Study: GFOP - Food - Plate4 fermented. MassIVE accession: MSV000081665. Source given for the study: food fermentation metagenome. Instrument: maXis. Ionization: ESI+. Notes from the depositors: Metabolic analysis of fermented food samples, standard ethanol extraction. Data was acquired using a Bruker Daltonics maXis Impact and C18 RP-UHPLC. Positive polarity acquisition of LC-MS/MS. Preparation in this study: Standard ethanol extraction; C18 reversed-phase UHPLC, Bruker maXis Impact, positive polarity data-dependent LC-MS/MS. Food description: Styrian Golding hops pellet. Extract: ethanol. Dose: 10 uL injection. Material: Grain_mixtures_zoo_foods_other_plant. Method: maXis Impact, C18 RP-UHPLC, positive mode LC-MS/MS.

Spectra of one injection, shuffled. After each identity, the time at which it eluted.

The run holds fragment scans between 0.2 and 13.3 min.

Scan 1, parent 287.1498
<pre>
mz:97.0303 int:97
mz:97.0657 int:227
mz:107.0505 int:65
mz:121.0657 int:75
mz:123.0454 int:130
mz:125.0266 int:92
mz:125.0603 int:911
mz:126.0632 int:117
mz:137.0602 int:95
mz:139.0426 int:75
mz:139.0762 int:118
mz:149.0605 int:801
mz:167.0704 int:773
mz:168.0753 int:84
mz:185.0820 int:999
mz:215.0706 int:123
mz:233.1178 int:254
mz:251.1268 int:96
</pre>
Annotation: C14H23O6+; most likely C14H22O6 as [M+H]+. No structure assigned. Estimated probability 0.80. Retention 3.1 min.
Fragment ions: 97.0657 C6H9O+ (loss of C8H14O5) | 107.0505 C7H7O+ (loss of C7H16O5) | 121.0657 C8H9O+ (loss of C6H14O5) | 123.0454 C7H7O2+ (loss of C7H16O4) | 125.0603 C7H9O2+ (loss of C7H14O4) | 137.0602 C8H9O2+ (loss of C6H14O4) | 139.0762 C8H11O2+ (loss of C6H12O4) | 149.0605 C9H9O2+ (loss of C5H14O4) | 167.0704 C9H11O3+ (loss of C5H12O3) | 185.0820 C9H13O4+ (loss of C5H10O2) | 233.1178 C14H17O3+ (loss of 3 H2O)

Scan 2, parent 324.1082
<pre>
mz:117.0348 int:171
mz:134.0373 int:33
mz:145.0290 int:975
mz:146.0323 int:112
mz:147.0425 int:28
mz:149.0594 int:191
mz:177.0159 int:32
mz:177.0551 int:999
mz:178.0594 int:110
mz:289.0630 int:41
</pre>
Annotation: Composition C15H18NO7+; not identified further. Estimated probability 1.00. Retention 3.0 min.
Fragment ions: 117.0348 C8H5O+ | 145.0290 C9H5O2+ (loss of C6H13NO5) | 177.0551 C10H9O3+ (loss of C5H9NO4)

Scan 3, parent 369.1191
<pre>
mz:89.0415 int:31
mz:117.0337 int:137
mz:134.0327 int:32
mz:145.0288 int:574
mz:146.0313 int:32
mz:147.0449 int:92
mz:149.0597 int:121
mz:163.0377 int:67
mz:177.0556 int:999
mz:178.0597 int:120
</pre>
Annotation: [M+H]+ of C17H20O9: 3-O-Feruloylquinic acid, COc1cc(C=CC(=O)OC2CC(O)(C(=O)O)CC(O)C2O)ccc1O, or an isomer much like it. Likely class: Organooxygen compounds. Estimated probability 0.96. Retention 2.0 min.
Candidates for C17H20O9 [M+H]+, with the chance of each: 0.46 3-O-Feruloylquinic acid, COc1cc(C=CC(=O)OC2CC(O)(C(=O)O)CC(O)C2O)ccc1O | 0.08 COc1ccc(C=CC(=O)OC2CC(O)(C(=O)O)CC(O)C2O)cc1O | 0.04 4-Feruloylquinic acid, COc1cc(C=CC(=O)OC2C(O)CC(O)(C(=O)O)CC2O)ccc1O | 0.42 none of these
Fragment ions: 117.0337 C8H5O+ | 145.0288 C9H5O2+ | 147.0449 C9H7O2+ | 149.0597 C9H9O2+ | 177.0556 C10H9O3+ (loss of C7H12O6)

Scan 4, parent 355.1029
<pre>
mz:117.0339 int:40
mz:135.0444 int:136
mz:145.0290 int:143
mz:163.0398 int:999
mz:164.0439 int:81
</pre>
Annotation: [M+H]+, C16H18O9, Oc1ccc(C=CC(=O)OC2CC(O)(C(=O)O)CC(O)C2O)cc1O, Chlorogenic Acid [level 2] The spectrum does not separate it from Cryptochlorogenic acid (O=C(C=Cc1ccc(O)c(O)c1)OC1C(O)CC(O)(C(=O)O)CC1O). Retention 2.2 min.
Fragment ions: 117.0339 C8H5O+ | 135.0444 C8H7O2+ | 145.0290 C9H5O2+ | 163.0398 C9H7O3+ (loss of C7H12O6)

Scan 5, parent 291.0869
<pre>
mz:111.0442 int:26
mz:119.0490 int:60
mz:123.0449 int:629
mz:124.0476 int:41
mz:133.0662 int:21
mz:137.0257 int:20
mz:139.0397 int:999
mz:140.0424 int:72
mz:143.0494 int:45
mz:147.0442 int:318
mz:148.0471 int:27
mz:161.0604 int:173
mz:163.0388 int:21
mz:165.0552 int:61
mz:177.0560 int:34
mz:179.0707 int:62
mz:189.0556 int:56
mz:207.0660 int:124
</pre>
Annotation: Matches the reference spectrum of epicatechin. Formula C15H14O6, ion [M+H]+, structure Oc1cc(O)c2c(c1)OC(c1ccc(O)c(O)c1)C(O)C2. Could also be 3`,4,4`,5,7-Pentahydroxyflavan (Oc1cc(O)c2c(c1)OC(c1ccc(O)c(O)c1)CC2O). Retention 3.1 min.
Fragment ions: 111.0442 C6H7O2+ (loss of C9H8O4) | 119.0490 C8H7O+ (loss of C7H8O5) | 123.0449 C7H7O2+ (loss of C8H8O4) | 133.0662 C9H9O+ (loss of C6H6O5) | 139.0397 C7H7O3+ (loss of C8H8O3) | 143.0494 C10H7O+ (loss of C5H8O5) | 147.0442 C9H7O2+ (loss of C6H8O4) | 161.0604 C10H9O2+ (loss of C5H6O4) | 165.0552 C9H9O3+ (loss of C6H6O3) | 177.0560 C10H9O3+ (loss of C5H6O3) | 179.0707 C10H11O3+ (loss of C5H4O3) | 189.0556 C11H9O3+ (loss of C4H6O3) | 207.0660 C11H11O4+ (loss of C4H4O2)
